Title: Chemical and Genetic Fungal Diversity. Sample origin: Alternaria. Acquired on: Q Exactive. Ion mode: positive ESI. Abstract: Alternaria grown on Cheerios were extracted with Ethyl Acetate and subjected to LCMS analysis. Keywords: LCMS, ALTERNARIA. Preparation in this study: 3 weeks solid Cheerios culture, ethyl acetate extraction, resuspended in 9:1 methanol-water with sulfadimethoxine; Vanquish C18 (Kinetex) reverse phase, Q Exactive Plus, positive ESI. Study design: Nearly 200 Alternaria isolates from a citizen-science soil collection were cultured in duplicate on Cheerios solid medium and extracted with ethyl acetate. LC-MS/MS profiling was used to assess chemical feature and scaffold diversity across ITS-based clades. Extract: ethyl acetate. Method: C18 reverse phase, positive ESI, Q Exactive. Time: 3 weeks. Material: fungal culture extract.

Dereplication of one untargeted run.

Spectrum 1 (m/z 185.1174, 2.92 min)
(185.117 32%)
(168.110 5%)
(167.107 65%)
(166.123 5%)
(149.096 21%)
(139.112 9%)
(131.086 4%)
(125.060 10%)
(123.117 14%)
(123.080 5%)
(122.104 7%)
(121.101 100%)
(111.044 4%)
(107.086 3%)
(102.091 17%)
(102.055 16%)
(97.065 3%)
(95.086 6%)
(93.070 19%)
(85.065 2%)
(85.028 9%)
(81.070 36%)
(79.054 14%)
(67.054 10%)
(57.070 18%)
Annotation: C10H17O3+; most likely C10H16O3 as [M+H]+. No structure assigned.
Peak formulas, by exact mass: 185.117: C10H17O3+ precursor | 167.107: C10H15O2+ loss of H2O | 149.096: C10H13O+ loss of 2 H2O | 139.112: C9H15O+ loss of CH2O2 | 131.086: C10H11+ loss of 3 H2O | 125.060: C7H9O2+ loss of C3H8O | 123.117: C9H15+ loss of CH2O3 | 123.080: C8H11O+ loss of C2H6O2 | 121.101: C9H13+ loss of CH2O2 + H2O | 95.086: C7H11+ loss of C3H6O3 | 93.070: C7H9+ loss of C3H8O3 | 85.028: C4H5O2+ | 81.070: C6H9+ | 79.054: C6H7+ | 67.054: C5H7+ | 57.070: C4H9+

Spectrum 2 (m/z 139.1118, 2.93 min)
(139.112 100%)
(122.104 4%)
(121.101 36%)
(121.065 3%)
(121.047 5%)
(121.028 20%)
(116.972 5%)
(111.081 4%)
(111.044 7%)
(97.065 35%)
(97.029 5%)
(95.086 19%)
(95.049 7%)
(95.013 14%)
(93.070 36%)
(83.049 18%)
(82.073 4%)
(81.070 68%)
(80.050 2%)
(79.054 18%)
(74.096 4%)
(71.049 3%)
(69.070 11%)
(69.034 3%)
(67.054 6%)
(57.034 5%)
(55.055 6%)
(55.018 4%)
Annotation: Composition C9H15O+; not identified further.
Peak formulas, by exact mass: 139.112: C9H15O+ precursor | 121.101: C9H13+ loss of H2O | 111.081: C7H11O+ loss of C2H4 | 97.065: C6H9O+ loss of C3H6 | 95.086: C7H11+ loss of C2H4O | 95.049: C6H7O+ loss of C3H8 | 93.070: C7H9+ loss of C2H6O | 83.049: C5H7O+ loss of C4H8 | 81.070: C6H9+ loss of C3H6O | 79.054: C6H7+ loss of C3H8O | 69.070: C5H9+ loss of C4H6O | 69.034: C4H5O+ loss of C5H10 | 67.054: C5H7+ loss of C4H8O | 57.034: C3H5O+ loss of C6H10 | 55.055: C4H7+ loss of C5H8O | 55.018: C3H3O+ loss of C6H12

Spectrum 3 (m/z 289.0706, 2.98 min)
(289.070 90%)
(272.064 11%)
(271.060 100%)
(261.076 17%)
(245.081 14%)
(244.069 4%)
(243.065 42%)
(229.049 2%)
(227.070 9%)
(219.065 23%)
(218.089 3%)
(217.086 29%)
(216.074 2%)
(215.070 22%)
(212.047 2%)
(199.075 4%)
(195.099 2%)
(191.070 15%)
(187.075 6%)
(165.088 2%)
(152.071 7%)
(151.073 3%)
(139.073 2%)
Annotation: C15H13O6+; most likely C15H12O6 as [M+H]+. No structure assigned.
Peak formulas, by exact mass: 289.070: C15H13O6+ precursor | 271.060: C15H11O5+ loss of H2O | 261.076: C14H13O5+ loss of CO | 245.081: C14H13O4+ loss of CO2 | 243.065: C14H11O4+ loss of CH2O2 | 227.070: C14H11O3+ loss of CH2O3 | 219.065: C12H11O4+ loss of C3H2O2 | 217.086: C13H13O3+ loss of C2O3 | 215.070: C13H11O3+ loss of C2H2O3 | 191.070: C11H11O3+ loss of C4H2O3 | 187.075: C12H11O2+

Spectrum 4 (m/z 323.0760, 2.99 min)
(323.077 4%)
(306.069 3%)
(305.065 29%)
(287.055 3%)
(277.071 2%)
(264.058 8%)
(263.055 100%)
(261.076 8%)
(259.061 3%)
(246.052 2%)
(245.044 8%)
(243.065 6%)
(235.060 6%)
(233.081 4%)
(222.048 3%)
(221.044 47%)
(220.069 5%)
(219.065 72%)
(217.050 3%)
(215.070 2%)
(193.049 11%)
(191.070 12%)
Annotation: Composition C15H15O8+; not identified further.
Peak formulas, by exact mass: 323.077: C15H15O8+ precursor | 305.065: C15H13O7+ loss of H2O | 263.055: C13H11O6+ loss of C2H4O2 | 261.076: C14H13O5+ loss of CH2O3 | 245.044: C13H9O5+ loss of C2H6O3 | 243.065: C14H11O4+ loss of CH4O4 | 235.060: C12H11O5+ loss of C3H4O3 | 221.044: C11H9O5+ | 219.065: C12H11O4+ | 193.049: C10H9O4+ | 191.070: C11H11O3+

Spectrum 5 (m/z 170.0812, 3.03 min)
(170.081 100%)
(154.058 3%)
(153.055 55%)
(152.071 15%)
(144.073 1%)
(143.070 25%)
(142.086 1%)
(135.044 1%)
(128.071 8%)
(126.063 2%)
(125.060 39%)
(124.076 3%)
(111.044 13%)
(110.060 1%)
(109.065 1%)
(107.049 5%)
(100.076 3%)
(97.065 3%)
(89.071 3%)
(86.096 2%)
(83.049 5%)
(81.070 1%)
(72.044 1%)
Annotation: Composition C8H12NO3+; not identified further.
Peak formulas, by exact mass: 170.081: C8H12NO3+ precursor | 153.055: C8H9O3+ loss of NH3 | 152.071: C8H10NO2+ loss of H2O | 143.070: C7H11O3+ loss of HCN | 128.071: C6H10NO2+ loss of C2H2O | 125.060: C7H9O2+ loss of CH3NO | 124.076: C7H10NO+ loss of CH2O2 | 111.044: C6H7O2+ loss of C2H5NO | 107.049: C7H7O+ loss of CH5NO2 | 100.076: C5H10NO+ loss of C3H2O2 | 97.065: C6H9O+ loss of C2H3NO2 | 83.049: C5H7O+ loss of C3H5NO2

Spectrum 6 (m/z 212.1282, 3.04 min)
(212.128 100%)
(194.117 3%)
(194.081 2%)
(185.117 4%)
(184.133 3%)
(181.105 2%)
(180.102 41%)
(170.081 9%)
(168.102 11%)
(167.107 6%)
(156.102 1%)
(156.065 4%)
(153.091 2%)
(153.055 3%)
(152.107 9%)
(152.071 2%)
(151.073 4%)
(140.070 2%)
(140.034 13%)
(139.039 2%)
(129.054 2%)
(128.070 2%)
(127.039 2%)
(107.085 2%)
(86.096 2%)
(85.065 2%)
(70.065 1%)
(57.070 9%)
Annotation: Composition C11H18NO3+; not identified further.
Peak formulas, by exact mass: 212.128: C11H18NO3+ precursor | 194.117: C11H16NO2+ loss of H2O | 185.117: C10H17O3+ loss of HCN | 184.133: C10H18NO2+ loss of CO | 180.102: C10H14NO2+ loss of CH4O | 170.081: C8H12NO3+ loss of C3H6 | 168.102: C9H14NO2+ loss of C2H4O | 167.107: C10H15O2+ loss of CH3NO | 156.065: C7H10NO3+ loss of C4H8 | 153.091: C9H13O2+ loss of C2H5NO | 153.055: C8H9O3+ loss of C3H9N | 152.107: C9H14NO+ loss of C2H4O2 | 140.034: C6H6NO3+ loss of C5H12 | 139.039: C7H7O3+ loss of C4H11N | 129.054: C6H9O3+ loss of C5H9N | 128.070: C6H10NO2+ loss of C5H8O | 127.039: C6H7O3+ loss of C5H11N | 107.085: C8H11+ | 86.096: C5H12N+ | 85.065: C5H9O+ | 57.070: C4H9+

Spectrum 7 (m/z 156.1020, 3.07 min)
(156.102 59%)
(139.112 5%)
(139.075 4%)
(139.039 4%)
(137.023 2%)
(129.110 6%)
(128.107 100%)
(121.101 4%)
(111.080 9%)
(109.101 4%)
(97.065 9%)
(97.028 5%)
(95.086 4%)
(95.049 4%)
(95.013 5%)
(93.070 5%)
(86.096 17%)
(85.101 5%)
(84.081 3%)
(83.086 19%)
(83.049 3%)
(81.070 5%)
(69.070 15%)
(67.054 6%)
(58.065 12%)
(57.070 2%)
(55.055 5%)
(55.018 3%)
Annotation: C8H13NO2, [M+H]+: Bemegride or an isomer (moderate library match). CCC1(C)CC(=O)NC(=O)C1. (Organoheterocyclic compounds > Piperidines).
Peak formulas, by exact mass: 156.102: C8H14NO2+ precursor | 139.075: C8H11O2+ loss of NH3 | 128.107: C7H14NO+ loss of CO | 111.080: C7H11O+ loss of CH3NO | 97.065: C6H9O+ loss of C2H5NO | 93.070: C7H9+ loss of CH5NO2 | 86.096: C5H12N+ loss of C3H2O2 | 85.101: C6H13+ loss of C2HNO2 | 83.086: C6H11+ loss of C2H3NO2 | 69.070: C5H9+ loss of C3H5NO2 | 67.054: C5H7+ loss of C3H7NO2 | 57.070: C4H9+ loss of C4H5NO2 | 55.055: C4H7+ | 55.018: C3H3O+

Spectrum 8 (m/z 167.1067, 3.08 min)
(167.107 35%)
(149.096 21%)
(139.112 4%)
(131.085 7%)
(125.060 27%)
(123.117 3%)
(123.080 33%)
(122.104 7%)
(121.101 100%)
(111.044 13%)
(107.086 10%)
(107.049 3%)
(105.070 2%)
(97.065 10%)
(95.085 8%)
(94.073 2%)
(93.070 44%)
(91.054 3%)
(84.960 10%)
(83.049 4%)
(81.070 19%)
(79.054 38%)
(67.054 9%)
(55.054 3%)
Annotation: Composition C10H15O2+; not identified further.
Peak formulas, by exact mass: 167.107: C10H15O2+ precursor | 149.096: C10H13O+ loss of H2O | 131.085: C10H11+ loss of 2 H2O | 125.060: C7H9O2+ loss of C3H6 | 123.080: C8H11O+ loss of C2H4O | 121.101: C9H13+ loss of CH2O2 | 111.044: C6H7O2+ loss of C4H8 | 107.086: C8H11+ loss of C2H4O2 | 97.065: C6H9O+ loss of C4H6O | 95.085: C7H11+ loss of C3H4O2 | 93.070: C7H9+ loss of C3H6O2 | 81.070: C6H9+ loss of C4H6O2 | 79.054: C6H7+ loss of C4H8O2 | 67.054: C5H7+
